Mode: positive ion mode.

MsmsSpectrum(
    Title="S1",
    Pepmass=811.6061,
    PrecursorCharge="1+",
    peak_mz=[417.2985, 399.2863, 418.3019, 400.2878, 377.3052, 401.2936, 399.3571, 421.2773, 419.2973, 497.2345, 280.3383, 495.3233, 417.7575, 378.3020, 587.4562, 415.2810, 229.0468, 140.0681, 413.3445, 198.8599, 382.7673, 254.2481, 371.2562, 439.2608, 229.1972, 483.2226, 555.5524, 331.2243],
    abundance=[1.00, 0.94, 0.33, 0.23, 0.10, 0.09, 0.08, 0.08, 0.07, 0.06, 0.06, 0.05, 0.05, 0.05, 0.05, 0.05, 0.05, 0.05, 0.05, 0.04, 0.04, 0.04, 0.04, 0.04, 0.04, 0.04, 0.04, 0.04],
    label=["", "C24H40NaO3+", "", "", "C24H41O3+", "", "", "", "", "", "", "", "", "", "", "C24H40NaO4+", "C11H10NaO4+", "", "", "", "", "", "", "", "", "", "C39H71O+", "C19H32NaO3+"]
)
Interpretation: Composition C48H84NaO8+; not identified further. Retention 452 s.

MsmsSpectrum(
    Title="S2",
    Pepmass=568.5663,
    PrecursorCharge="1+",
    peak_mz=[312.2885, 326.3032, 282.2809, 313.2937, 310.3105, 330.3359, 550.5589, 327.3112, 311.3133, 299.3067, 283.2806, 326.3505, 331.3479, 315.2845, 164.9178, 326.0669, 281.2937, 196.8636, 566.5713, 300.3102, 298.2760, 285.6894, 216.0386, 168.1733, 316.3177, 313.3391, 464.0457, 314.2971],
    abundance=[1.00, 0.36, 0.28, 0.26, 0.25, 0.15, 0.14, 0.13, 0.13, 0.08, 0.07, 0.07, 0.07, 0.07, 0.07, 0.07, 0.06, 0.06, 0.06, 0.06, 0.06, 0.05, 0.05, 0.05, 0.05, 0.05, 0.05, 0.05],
    label=["C19H38NO2+", "", "", "", "C20H40NO+", "C20H44NO2+", "", "", "", "", "", "", "", "", "", "", "", "", "", "", "", "", "", "", "", "", "", ""]
)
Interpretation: Composition C36H74NO3+; not identified further. Retention 628 s.

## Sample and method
Study organism: Porites
Instrument: maXis
Run details: method: maXis QTOF
Data set: Coral Interface Metabolomics
Tags: Coral
Accession: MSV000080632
